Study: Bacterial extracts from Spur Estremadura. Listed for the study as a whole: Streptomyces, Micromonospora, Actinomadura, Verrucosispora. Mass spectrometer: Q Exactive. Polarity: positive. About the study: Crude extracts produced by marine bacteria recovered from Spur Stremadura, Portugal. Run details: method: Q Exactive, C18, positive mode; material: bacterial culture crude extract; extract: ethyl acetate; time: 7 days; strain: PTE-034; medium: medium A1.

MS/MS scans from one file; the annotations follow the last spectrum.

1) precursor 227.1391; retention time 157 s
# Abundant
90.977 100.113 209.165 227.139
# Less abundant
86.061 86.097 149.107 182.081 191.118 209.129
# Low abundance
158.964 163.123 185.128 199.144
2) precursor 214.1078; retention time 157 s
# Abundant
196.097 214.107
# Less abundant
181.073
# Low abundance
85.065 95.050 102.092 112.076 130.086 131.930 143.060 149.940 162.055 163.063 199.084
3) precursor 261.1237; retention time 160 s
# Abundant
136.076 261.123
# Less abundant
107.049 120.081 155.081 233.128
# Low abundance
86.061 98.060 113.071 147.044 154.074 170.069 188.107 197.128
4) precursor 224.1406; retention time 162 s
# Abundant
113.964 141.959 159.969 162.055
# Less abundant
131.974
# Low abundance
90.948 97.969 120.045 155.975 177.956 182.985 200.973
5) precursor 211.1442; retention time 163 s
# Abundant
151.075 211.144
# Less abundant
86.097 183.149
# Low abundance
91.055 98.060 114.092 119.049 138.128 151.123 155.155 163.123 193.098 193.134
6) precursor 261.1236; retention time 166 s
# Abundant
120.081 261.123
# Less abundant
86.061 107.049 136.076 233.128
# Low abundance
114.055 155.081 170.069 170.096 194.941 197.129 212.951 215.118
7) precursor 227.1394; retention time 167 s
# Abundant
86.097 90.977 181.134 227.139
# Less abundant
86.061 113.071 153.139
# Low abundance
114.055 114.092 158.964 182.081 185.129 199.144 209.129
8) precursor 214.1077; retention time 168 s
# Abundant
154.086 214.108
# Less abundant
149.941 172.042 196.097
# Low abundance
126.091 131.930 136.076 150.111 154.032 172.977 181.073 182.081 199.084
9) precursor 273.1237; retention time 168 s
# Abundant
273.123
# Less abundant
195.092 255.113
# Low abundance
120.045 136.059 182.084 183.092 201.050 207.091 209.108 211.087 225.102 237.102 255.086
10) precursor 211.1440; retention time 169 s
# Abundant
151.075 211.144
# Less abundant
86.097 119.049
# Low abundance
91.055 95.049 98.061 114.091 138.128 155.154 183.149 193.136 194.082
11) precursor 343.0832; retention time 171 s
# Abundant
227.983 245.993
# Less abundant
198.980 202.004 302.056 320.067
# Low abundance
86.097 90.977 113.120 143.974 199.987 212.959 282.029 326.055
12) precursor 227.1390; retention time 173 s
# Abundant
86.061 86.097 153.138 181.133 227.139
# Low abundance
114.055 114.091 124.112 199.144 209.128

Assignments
1 (227.1391): Ion C11H19N2O3+, likely [M+H]+ of C11H18N2O3; structure open. Class: Carboxylic acids and derivatives.
Annotated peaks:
86.061: C4H8NO+ (loss of C7H11NO2)
86.097: C5H12N+ (loss of C6H7NO3)
100.113: C6H14N+ (loss of C5H5NO3)
149.107: C9H13N2+ (loss of C2H6O3)
163.123: C10H15N2+ (loss of CH2O2 + H2O)
182.081: C9H12NO3+ (loss of C2H7N)
185.128: C9H17N2O2+ (loss of C2H2O)
191.118: C11H15N2O+ (loss of 2 H2O)
199.144: C10H19N2O2+ (loss of CO)
209.129: C11H17N2O2+ (loss of H2O)
227.139: C11H19N2O3+ (precursor)
2 (214.1078): Ion C10H16NO4+, likely [M+H]+ of C10H15NO4; structure open.
Annotated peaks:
85.065: C5H9O+ (loss of C5H7NO3)
95.050: C6H7O+ (loss of C4H9NO3)
102.092: C5H12NO+ (loss of C5H4O3)
112.076: C6H10NO+ (loss of C4H6O3)
130.086: C6H12NO2+ (loss of C4H4O2)
162.055: C9H8NO2+ (loss of CH8O2)
163.063: C9H9NO2+•
181.073: C9H11NO3+•
196.097: C10H14NO3+ (loss of H2O)
199.084: C9H13NO4+•
214.107: C10H16NO4+ (precursor)
3 (261.1237): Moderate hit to cyclo(tyrosyl-prolyl), O=C1C(Cc2ccc(O)cc2)N=C(O)C2CCCN12; C14H16N2O3 as [M+H]+. The formula is firmer than the structure. Belongs to Carboxylic acids and derivatives.
Annotated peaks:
98.060: C5H8NO+ (loss of C9H9NO2)
107.049: C7H7O+ (loss of C7H10N2O2)
113.071: C5H9N2O+ (loss of C9H8O2)
136.076: C8H10NO+ (loss of C6H7NO2)
147.044: C9H7O2+ (loss of C5H10N2O)
154.074: C7H10N2O2+•
155.081: C7H11N2O2+ (loss of C7H6O)
188.107: C12H14NO+ (loss of C2H3NO2)
233.128: C13H17N2O2+ (loss of CO)
261.123: C14H17N2O3+ (precursor)
4 (224.1406): Unassigned.
5 (211.1442): The ion is C11H19N2O2+.
Annotated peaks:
86.097: C5H12N+ (loss of C6H7NO2)
91.055: C7H7+ (loss of C4H12N2O2)
98.060: C5H8NO+ (loss of C6H11NO)
114.092: C6H12NO+ (loss of C5H7NO)
119.049: C8H7O+ (loss of C3H12N2O)
138.128: C9H16N+ (loss of C2H3NO2)
151.075: C9H11O2+ (loss of C2H8N2)
151.123: C9H15N2+ (loss of C2H4O2)
155.155: C9H19N2+ (loss of C2O2)
163.123: C10H15N2+ (loss of CH4O2)
183.149: C10H19N2O+ (loss of CO)
193.134: C11H17N2O+ (loss of H2O)
211.144: C11H19N2O2+ (precursor)
6 (261.1236): Ion C14H17N2O3+, likely [M+H]+ of C14H16N2O3; structure open. Class: Carboxylic acids and derivatives.
Structure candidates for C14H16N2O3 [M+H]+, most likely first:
12% cyclo(-L-Phe-D-6-Hyp), O=C1C(Cc2ccccc2)N=C(O)C2(O)CCCN12
12% cyclo(Phe-4-Hyp), O=C1C(Cc2ccccc2)N=C(O)C2CC(O)CN12
3% 3S-hydroxylcyclo(S-Pro-S-Phe), O=C1NC(Cc2ccccc2)C(=O)N2C(O)CCC12
73% none of these
Annotated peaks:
86.061: C4H8NO+ (loss of C10H9NO2)
107.049: C7H7O+ (loss of C7H10N2O2)
114.055: C5H8NO2+ (loss of C9H9NO)
120.081: C8H10N+ (loss of C6H7NO3)
136.076: C8H10NO+ (loss of C6H7NO2)
155.081: C7H11N2O2+ (loss of C7H6O)
170.069: C7H10N2O3+•
170.096: C12H12N+ (loss of C2H5NO3)
215.118: C13H15N2O+ (loss of CH2O2)
233.128: C13H17N2O2+ (loss of CO)
261.123: C14H17N2O3+ (precursor)
7 (227.1394): Ion C11H19N2O3+, likely [M+H]+ of C11H18N2O3; structure open. Class: Carboxylic acids and derivatives.
Structure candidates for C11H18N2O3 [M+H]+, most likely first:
27% CC(C)CC1NC(=O)C2C(O)CCN2C1=O
12% cyclo(L-Leu-L-4-Hyp), CC(C)CC1NC(=O)C2CC(O)CN2C1=O
9% cyclo(2-Hydroxy-Pro-Leu), CC(C)CC1NC(=O)C2(O)CCCN2C1=O
6% CCC(C)C1NC(=O)C2C(O)CCN2C1=O
6% CC(C)CC1N=C(O)C2CCC(O)N2C1=O
40% none of these
Annotated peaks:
86.061: C4H8NO+ (loss of C7H11NO2)
86.097: C5H12N+ (loss of C6H7NO3)
113.071: C5H9N2O+ (loss of C6H10O2)
114.055: C5H8NO2+ (loss of C6H11NO)
114.092: C6H12NO+ (loss of C5H7NO2)
153.139: C9H17N2+ (loss of C2H2O3)
181.134: C10H17N2O+ (loss of CH2O2)
182.081: C9H12NO3+ (loss of C2H7N)
185.129: C9H17N2O2+ (loss of C2H2O)
199.144: C10H19N2O2+ (loss of CO)
209.129: C11H17N2O2+ (loss of H2O)
227.139: C11H19N2O3+ (precursor)
8 (214.1077): Ion C10H16NO4+, likely [M+H]+ of C10H15NO4; structure open. Estimated probability 0.92.
Annotated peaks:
126.091: C7H12NO+ (loss of C3H4O3)
136.076: C8H10NO+ (loss of C2H6O3)
154.086: C8H12NO2+ (loss of C2H4O2)
181.073: C9H11NO3+•
182.081: C9H12NO3+ (loss of CH4O)
196.097: C10H14NO3+ (loss of H2O)
214.108: C10H16NO4+ (precursor)
9 (273.1237): Ion C15H17N2O3+, likely [M+H]+ of C15H16N2O3; structure open. Class: Harmala alkaloids.
Structure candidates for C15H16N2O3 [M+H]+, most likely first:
19% OCC(O)C(O)Cc1nccc2c1[nH]c1ccccc12 (in silico)
4% 4-(9H-Pyrido[3,4-b]indol-1-yl)-1,2,4-butanetriol, OCC(O)CC(O)c1nccc2c1[nH]c1ccccc12
77% none of these
Annotated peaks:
120.045: C7H6NO+ (loss of C8H11NO2)
182.084: C12H10N2+•
183.092: C12H11N2+ (loss of C3H6O3)
195.092: C13H11N2+ (loss of C2H6O3)
207.091: C14H11N2+ (loss of CH6O3)
209.108: C14H13N2+ (loss of CH2O2 + H2O)
211.087: C13H11N2O+ (loss of C2H6O2)
225.102: C14H13N2O+ (loss of CH4O2)
237.102: C15H13N2O+ (loss of 2 H2O)
255.113: C15H15N2O2+ (loss of H2O)
273.123: C15H17N2O3+ (precursor)
10 (211.1440): The ion is C11H19N2O2+. Class: Phenols. Estimated probability 1.00.
Annotated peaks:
86.097: C5H12N+ (loss of C6H7NO2)
91.055: C7H7+ (loss of C4H12N2O2)
98.061: C5H8NO+ (loss of C6H11NO)
119.049: C8H7O+ (loss of C3H12N2O)
138.128: C9H16N+ (loss of C2H3NO2)
151.075: C9H11O2+ (loss of C2H8N2)
183.149: C10H19N2O+ (loss of CO)
211.144: C11H19N2O2+ (precursor)
11 (343.0832): No annotation.
12 (227.1390): The ion is C11H19N2O3+. Class: Carboxylic acids and derivatives.
Annotated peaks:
86.061: C4H8NO+ (loss of C7H11NO2)
86.097: C5H12N+ (loss of C6H7NO3)
124.112: C8H14N+ (loss of C3H5NO3)
153.138: C9H17N2+ (loss of C2H2O3)
181.133: C10H17N2O+ (loss of CH2O2)
199.144: C10H19N2O2+ (loss of CO)
209.128: C11H17N2O2+ (loss of H2O)
227.139: C11H19N2O3+ (precursor)
